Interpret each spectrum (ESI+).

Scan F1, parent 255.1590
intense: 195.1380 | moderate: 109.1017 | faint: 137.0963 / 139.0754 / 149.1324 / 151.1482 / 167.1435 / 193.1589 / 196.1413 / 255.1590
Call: Ion C14H23O4+, likely [M+H]+ of C14H22O4; structure open. Elutes at 4.8 min.
Fragment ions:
255.1590 precursor
195.1380 C12H19O2+ (C2H4O2 lost)
193.1589 C13H21O+ (CH2O3 lost)
167.1435 C11H19O+ (C3H4O3 lost)
151.1482 C11H19+
149.1324 C11H17+
139.0754 C8H11O2+
137.0963 C9H13O+
109.1017 C8H13+

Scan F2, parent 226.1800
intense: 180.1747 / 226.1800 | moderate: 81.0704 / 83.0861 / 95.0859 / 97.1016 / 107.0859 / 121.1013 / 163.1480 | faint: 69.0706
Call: Ion formula C13H24NO2+; adduct and structure open. Elutes at 4.3 min.
Ranked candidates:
9% 13-amino-13-oxotridecanoic acid, NC(=O)CCCCCCCCCCCC(=O)O as [M+H-H2O]+ (in silico)
3% azacyclotetradecane-2,14-dione, O=C1CCCCCCCCCCCC(=O)N1 as [M+H]+
3% 12-(methylamino)-12-oxododecanoic acid, CNC(=O)CCCCCCCCCCC(=O)O as [M+H-H2O]+
85% other
Fragment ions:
226.1800 precursor
180.1747 C12H22N+ (CH2O2 lost)
163.1480 C12H19+ (CH5NO2 lost)
121.1013 C9H13+
107.0859 C8H11+
97.1016 C7H13+
95.0859 C7H11+
83.0861 C6H11+
81.0704 C6H9+
69.0706 C5H9+

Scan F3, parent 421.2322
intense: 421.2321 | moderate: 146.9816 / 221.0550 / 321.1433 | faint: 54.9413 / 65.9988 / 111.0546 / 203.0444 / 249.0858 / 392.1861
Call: Ion C18H39NaO7P+, likely [M+Na]+ of C18H39O7P; structure open. Elutes at 6.5 min.
Ranked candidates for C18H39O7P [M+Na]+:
17% Tri(butoxyethyl)phosphate, CCCCOCCOP(=O)(OCCOCCCC)OCCOCCCC
83% other
Fragment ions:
421.2321 precursor
221.0550 C6H15NaO5P+
203.0444 C6H13NaO4P+
146.9816 C2H5NaO4P+

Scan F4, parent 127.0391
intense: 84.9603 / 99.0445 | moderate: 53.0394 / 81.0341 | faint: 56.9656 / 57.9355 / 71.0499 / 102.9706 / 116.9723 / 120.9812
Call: Ion formula C6H7O3+; adduct and structure open. Elutes at 4.4 min.
Fragment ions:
99.0445 C5H7O2+ (CO lost)
81.0341 C5H5O+ (CH2O2 lost)
71.0499 C4H7O+ (C2O2 lost)
53.0394 C4H5+ (C2H2O3 lost)

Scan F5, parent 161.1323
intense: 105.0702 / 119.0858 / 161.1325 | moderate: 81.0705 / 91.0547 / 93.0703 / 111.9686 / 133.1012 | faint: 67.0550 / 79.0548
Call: Ion formula C12H17+; adduct and structure open. Elutes at 5.1 min.
Fragment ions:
161.1325 precursor
133.1012 C10H13+ (C2H4 lost)
119.0858 C9H11+ (C3H6 lost)
105.0702 C8H9+ (C4H8 lost)
93.0703 C7H9+ (C5H8 lost)
91.0547 C7H7+ (C5H10 lost)
81.0705 C6H9+ (C6H8 lost)
79.0548 C6H7+ (C6H10 lost)
67.0550 C5H7+ (C7H10 lost)

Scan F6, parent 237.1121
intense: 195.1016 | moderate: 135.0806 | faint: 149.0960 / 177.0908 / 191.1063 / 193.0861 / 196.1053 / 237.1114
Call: Ion C13H17O4+, likely [M+H]+ of C13H16O4; structure open. Elutes at 4.1 min.
Fragment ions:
237.1114 precursor
195.1016 C11H15O3+ (C2H2O lost)
191.1063 C12H15O2+ (CH2O2 lost)
177.0908 C11H13O2+ (C2H4O2 lost)
149.0960 C10H13O+ (C3H4O3 lost)
135.0806 C9H11O+

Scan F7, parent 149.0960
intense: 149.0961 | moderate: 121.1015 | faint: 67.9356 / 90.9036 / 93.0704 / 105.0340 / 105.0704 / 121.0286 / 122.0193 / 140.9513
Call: Ion formula C10H13O+; adduct and structure open. Elutes at 5.8 min.
Ranked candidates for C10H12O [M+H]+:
8% Mesitaldehyde, Cc1cc(C)c(C=O)c(C)c1
3% Cuminaldehyde, CC(C)c1ccc(C=O)cc1
3% 2,4,5-trimethylbenzaldehyde, Cc1cc(C)c(C=O)cc1C
86% other
Fragment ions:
149.0961 precursor
121.1015 C9H13+ (CO lost)
105.0704 C8H9+ (C2H4O lost)
105.0340 C7H5O+ (C3H8 lost)
93.0704 C7H9+ (C3H4O lost)

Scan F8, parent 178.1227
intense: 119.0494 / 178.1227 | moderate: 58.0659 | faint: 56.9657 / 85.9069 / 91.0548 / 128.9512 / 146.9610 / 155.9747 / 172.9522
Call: Ion formula C11H16NO+; adduct and structure open. Elutes at 4.0 min.
Ranked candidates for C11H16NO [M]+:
24% (2-formylphenyl)methyl-trimethylazanium, C[N+](C)(C)Cc1ccccc1C=O
14% trimethyl(phenacyl)azanium, C[N+](C)(C)CC(=O)c1ccccc1
11% (3-formylphenyl)methyl-trimethylazanium, C[N+](C)(C)Cc1cccc(C=O)c1
5% (4-formylphenyl)methyl-trimethylazanium, C[N+](C)(C)Cc1ccc(C=O)cc1
46% other
Fragment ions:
178.1227 precursor
119.0494 C8H7O+ (C3H9N lost)
91.0548 C7H7+ (C4H9NO lost)
58.0659 C3H8N+

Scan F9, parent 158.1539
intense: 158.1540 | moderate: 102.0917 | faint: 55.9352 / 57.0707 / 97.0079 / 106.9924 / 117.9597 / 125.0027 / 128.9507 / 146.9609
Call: Ion C9H20NO+, likely [M+H]+ of C9H19NO; structure open. Elutes at 4.6 min.
Fragment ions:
158.1540 precursor
102.0917 C5H12NO+ (C4H8 lost)
57.0707 C4H9+

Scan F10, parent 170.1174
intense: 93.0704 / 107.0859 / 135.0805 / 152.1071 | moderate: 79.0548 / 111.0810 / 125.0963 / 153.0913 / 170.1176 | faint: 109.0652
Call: Ion formula C9H16NO2+; adduct and structure open. Elutes at 6.3 min.
Fragment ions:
170.1176 precursor
153.0913 C9H13O2+ (NH3 lost)
152.1071 C9H14NO+ (H2O lost)
135.0805 C9H11O+ (H2O + NH3 lost)
125.0963 C8H13O+ (CH3NO lost)
111.0810 C7H11O+ (C2H5NO lost)
109.0652 C7H9O+ (C2H7NO lost)
107.0859 C8H11+ (CH5NO2 lost)
93.0704 C7H9+ (C2H7NO2 lost)
79.0548 C6H7+ (C3H9NO2 lost)

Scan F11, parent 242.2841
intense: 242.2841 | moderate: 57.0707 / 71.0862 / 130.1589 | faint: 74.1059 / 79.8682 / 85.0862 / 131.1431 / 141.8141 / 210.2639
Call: Ion formula C16H36N+; adduct and structure open. Elutes at 5.4 min.
Fragment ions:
242.2841 precursor
130.1589 C8H20N+
71.0862 C5H11+
57.0707 C4H9+

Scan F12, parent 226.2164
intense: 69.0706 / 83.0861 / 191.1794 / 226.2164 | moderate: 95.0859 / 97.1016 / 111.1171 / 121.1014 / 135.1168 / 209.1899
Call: Ion formula C14H28NO+; adduct and structure open. Elutes at 6.3 min.
Fragment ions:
226.2164 precursor
209.1899 C14H25O+ (NH3 lost)
191.1794 C14H23+ (H2O + NH3 lost)
121.1014 C9H13+
111.1171 C8H15+
97.1016 C7H13+
95.0859 C7H11+
83.0861 C6H11+
69.0706 C5H9+

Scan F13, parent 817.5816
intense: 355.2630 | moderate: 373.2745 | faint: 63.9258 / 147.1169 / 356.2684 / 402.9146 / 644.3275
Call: Ion formula C48H81O10+; adduct and structure open. Class: Steroids and steroid derivatives. Elutes at 5.0 min.
Ranked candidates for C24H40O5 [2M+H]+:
30% cholic acid, CC(CCC(=O)O)C1CCC2C3C(O)CC4CC(O)CCC4(C)C3CC(O)C12C
70% other
Fragment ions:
373.2745 C24H37O3+
355.2630 C24H35O2+
147.1169 C11H15+

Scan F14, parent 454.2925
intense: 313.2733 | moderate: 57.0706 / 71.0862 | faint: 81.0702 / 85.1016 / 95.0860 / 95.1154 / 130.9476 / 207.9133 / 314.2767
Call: Fragments are those of a lysophosphatidylethanolamine. Mass fits LPE 16:0, C21H44NO7P, as [M+H]+. The spectrum gives chain length, not branching or attachment site. Elutes at 6.1 min.
Fragment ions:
95.0860 C7H11+
85.1016 C6H13+
81.0702 C6H9+
71.0862 C5H11+
57.0706 C4H9+

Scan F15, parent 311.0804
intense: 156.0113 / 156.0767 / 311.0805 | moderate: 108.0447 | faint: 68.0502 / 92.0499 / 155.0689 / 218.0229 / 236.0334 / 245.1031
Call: [M+H]+ of Sulfadimethoxine (C12H14N4O4S); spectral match. Nc1ccc(S(=O)(=O)Nc2cc(OC)nc(OC)n2)cc1 The isomer Sulfadoxine (COc1ncnc(NS(=O)(=O)c2ccc(N)cc2)c1OC) fits about as well. Elutes at 3.7 min.
Fragment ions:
311.0805 precursor
245.1031 C12H13N4O2+ (H2O2S lost)
218.0229 C6H8N3O4S+ (C6H7N lost)
156.0767 C6H10N3O2+
156.0113 C6H6NO2S+
108.0447 C6H6NO+
92.0499 C6H6N+

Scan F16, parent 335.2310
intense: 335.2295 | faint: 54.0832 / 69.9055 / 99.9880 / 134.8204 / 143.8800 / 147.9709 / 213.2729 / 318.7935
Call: No confident match or formula. Elutes at 6.3 min.

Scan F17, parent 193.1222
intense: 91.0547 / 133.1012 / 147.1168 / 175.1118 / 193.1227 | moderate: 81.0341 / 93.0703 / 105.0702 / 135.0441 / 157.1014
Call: Ion formula C12H17O2+; adduct and structure open. Elutes at 6.6 min.
Fragment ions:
193.1227 precursor
175.1118 C12H15O+ (H2O lost)
157.1014 C12H13+ (2 H2O lost)
147.1168 C11H15+ (CH2O2 lost)
135.0441 C8H7O2+ (C4H10 lost)
133.1012 C10H13+ (C2H4O2 lost)
105.0702 C8H9+ (C4H8O2 lost)
93.0703 C7H9+
91.0547 C7H7+
81.0341 C5H5O+

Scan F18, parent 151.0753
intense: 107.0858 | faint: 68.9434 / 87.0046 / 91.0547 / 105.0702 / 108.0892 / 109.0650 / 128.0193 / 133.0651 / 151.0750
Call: Ion C9H11O2+, likely [M+H]+ of C9H10O2; structure open. Elutes at 4.2 min.
Ranked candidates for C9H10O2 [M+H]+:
22% 3,4-Dimethylbenzoic acid, Cc1ccc(C(=O)O)cc1C
9% Hydrocinnamic acid, O=C(O)CCc1ccccc1
8% 3,5-dimethylbenzoic acid, Cc1cc(C)cc(C(=O)O)c1
7% 2,3-dimethylbenzoic acid, Cc1cccc(C(=O)O)c1C
5% 2,4-dimethylbenzoic acid, Cc1ccc(C(=O)O)c(C)c1
49% other
Fragment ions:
151.0750 precursor
133.0651 C9H9O+ (H2O lost)
109.0650 C7H9O+ (C2H2O lost)
107.0858 C8H11+ (CO2 lost)
105.0702 C8H9+ (CH2O2 lost)
91.0547 C7H7+ (C2H4O2 lost)

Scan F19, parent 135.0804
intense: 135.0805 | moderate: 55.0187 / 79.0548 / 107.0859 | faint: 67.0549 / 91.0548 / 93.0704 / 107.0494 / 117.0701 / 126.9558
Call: Ion formula C9H11O+; adduct and structure open. Elutes at 6.3 min.
Fragment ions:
135.0805 precursor
117.0701 C9H9+ (H2O lost)
107.0859 C8H11+ (CO lost)
107.0494 C7H7O+ (C2H4 lost)
93.0704 C7H9+ (C2H2O lost)
91.0548 C7H7+ (C2H4O lost)
79.0548 C6H7+ (C3H4O lost)
67.0549 C5H7+ (C4H4O lost)
55.0187 C3H3O+ (C6H8 lost)

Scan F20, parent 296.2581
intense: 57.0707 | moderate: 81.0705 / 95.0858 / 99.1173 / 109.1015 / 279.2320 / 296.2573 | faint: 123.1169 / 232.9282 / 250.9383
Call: Ion formula C18H34NO2+; adduct and structure open. Elutes at 6.0 min.
Fragment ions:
296.2573 precursor
279.2320 C18H31O2+ (NH3 lost)
123.1169 C9H15+
109.1015 C8H13+
99.1173 C7H15+
95.0858 C7H11+
81.0705 C6H9+
57.0707 C4H9+

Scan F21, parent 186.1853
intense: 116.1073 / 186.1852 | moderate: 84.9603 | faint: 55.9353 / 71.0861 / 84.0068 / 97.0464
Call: Ion C11H24NO+, likely [M+H]+ of C11H23NO; structure open. Elutes at 5.6 min.
Ranked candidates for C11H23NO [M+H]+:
12% CCC(C)CNC(=O)C(C)C(C)C (in silico)
8% N-[(2S)-2-methylbutyl]hexanamide, CCCCCC(=O)NCC(C)CC
8% 3-methyl-N-(2-methylbutyl)pentanamide, CCC(C)CNC(=O)CC(C)CC
7% N-pentylhexanamide, CCCCCNC(=O)CCCCC
65% other
Fragment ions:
186.1852 precursor
116.1073 C6H14NO+ (C5H10 lost)
71.0861 C5H11+

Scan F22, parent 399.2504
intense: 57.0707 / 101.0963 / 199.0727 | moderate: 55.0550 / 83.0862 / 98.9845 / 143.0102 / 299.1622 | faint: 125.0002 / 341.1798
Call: C18H39O7P, seen as [M+H]+; assigned to Tri(butoxyethyl)phosphate, CCCCOCCOP(=O)(OCCOCCCC)OCCOCCCC. Elutes at 6.5 min.
Ranked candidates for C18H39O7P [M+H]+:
97% Tri(butoxyethyl)phosphate, CCCCOCCOP(=O)(OCCOCCCC)OCCOCCCC
3% other
Fragment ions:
299.1622 C12H28O6P+ (*OP(=O)(OCCOCCCC)OCCOCCCC)
199.0727 C6H16O5P+
143.0102 C2H8O5P+
125.0002 C2H6O4P+
101.0963 C6H13O+ (*CCOCCCC)
98.9845 H4O4P+
83.0862 C6H11+
57.0707 C4H9+ (*CCCC)
55.0550 C4H7+

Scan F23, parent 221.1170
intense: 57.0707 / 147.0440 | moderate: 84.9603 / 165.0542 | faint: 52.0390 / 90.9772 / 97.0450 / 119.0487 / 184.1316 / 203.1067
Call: Ion C13H17O3+, likely [M+H]+ of C13H16O3; structure open. Elutes at 6.0 min.
Ranked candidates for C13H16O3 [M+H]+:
47% 3-(3-tert-butyl-4-hydroxyphenyl)prop-2-enoic acid, CC(C)(C)c1cc(C=CC(=O)O)ccc1O
6% 3-(4-butoxyphenyl)prop-2-enoic acid, CCCCOc1ccc(C=CC(=O)O)cc1
5% 3-(5-tert-butyl-2-hydroxyphenyl)prop-2-enoic acid, CC(C)(C)c1ccc(O)c(C=CC(=O)O)c1
4% 3-[4-(2-methylpropoxy)phenyl]prop-2-enoic acid, CC(C)COc1ccc(C=CC(=O)O)cc1
38% other
Fragment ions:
203.1067 C13H15O2+ (H2O lost)
165.0542 C9H9O3+ (C4H8 lost)
147.0440 C9H7O2+ (C4H10O lost)
119.0487 C8H7O+
57.0707 C4H9+

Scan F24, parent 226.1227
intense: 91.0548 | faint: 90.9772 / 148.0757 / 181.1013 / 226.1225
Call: Ion formula C15H16NO+; adduct and structure open. Elutes at 5.1 min.
Fragment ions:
226.1225 precursor
181.1013 C14H13+ (CH3NO lost)
148.0757 C9H10NO+ (C6H6 lost)
91.0548 C7H7+

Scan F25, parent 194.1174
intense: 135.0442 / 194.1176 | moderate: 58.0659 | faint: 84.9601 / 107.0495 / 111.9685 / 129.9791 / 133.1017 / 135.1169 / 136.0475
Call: Ion formula C11H16NO2+; adduct and structure open. Elutes at 5.1 min.
Ranked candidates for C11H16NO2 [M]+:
30% (4-carboxyphenyl)methyl-trimethylazanium, C[N+](C)(C)Cc1ccc(C(=O)O)cc1
70% other
Fragment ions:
194.1176 precursor
135.1169 C10H15+ (CHNO2 lost)
135.0442 C8H7O2+ (C3H9N lost)
133.1017 C10H13+ (CH3NO2 lost)
107.0495 C7H7O+ (C4H9NO lost)
58.0659 C3H8N+

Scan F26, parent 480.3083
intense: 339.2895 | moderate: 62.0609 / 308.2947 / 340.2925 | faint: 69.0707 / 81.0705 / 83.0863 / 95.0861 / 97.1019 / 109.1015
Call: Fragments are those of a lysophosphatidylethanolamine. Mass fits LPE 18:1, C23H46NO7P, as [M+H]+. The chain is known only by its carbons and double bonds. Elutes at 6.3 min.
Fragment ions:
339.2895 C21H39O3+
308.2947 C20H38NO+
109.1015 C8H13+
97.1019 C7H13+
95.0861 C7H11+
83.0863 C6H11+
81.0705 C6H9+
69.0707 C5H9+
62.0609 C2H8NO+

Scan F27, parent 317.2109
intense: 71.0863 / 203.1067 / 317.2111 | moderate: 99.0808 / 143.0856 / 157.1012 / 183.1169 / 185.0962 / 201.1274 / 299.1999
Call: Ion formula C20H29O3+; adduct and structure open. Elutes at 4.3 min.
Fragment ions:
317.2111 precursor
203.1067 C13H15O2+
201.1274 C14H17O+
185.0962 C13H13O+
183.1169 C14H15+
157.1012 C12H13+
143.0856 C11H11+
99.0808 C6H11O+
71.0863 C5H11+

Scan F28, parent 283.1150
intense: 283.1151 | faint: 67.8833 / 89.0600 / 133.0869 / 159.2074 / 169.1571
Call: No confident match or formula. Elutes at 3.7 min.

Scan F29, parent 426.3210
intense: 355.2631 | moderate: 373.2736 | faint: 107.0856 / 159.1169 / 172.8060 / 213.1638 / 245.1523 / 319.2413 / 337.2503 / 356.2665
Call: cholic acid, C24H40O5, [M+NH4]+, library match (level 2). SMILES OC(=O)CCC(C)C1CCC2C3C(O)CC4CC(O)CCC4(C)C3CC(O)C12C. Elutes at 5.0 min.
Fragment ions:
373.2736 C24H37O3+ (2 H2O + NH3 lost)
355.2631 C24H35O2+ (H9NO3 lost)
213.1638 C16H21+
159.1169 C12H15+
107.0856 C8H11+

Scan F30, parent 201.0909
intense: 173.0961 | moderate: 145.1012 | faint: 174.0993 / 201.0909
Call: Ion formula C13H13O2+; adduct and structure open. Elutes at 5.8 min.
Fragment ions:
201.0909 precursor
173.0961 C12H13O+ (CO lost)
145.1012 C11H13+ (C2O2 lost)

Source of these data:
Organism or sample type: Rattus norvegicus
Instrument: Q Exactive
Preparation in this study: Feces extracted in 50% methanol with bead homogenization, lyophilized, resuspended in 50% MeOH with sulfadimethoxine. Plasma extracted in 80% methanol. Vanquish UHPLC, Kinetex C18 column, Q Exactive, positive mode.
This injection: sleep: sleep deprivation; extract: methanol-water methanol-water (4:1); latitude and longitude as deposited: 42.06 N, 87.67 W; time: time point 4; material: blood plasma; method: C18 reverse phase, positive mode, Q Exactive; strain: Sprague Dawley; treatment: prebiotic diet (GOS and polydextrose)
Title: ONR Primary - Stool and Plasma
MassIVE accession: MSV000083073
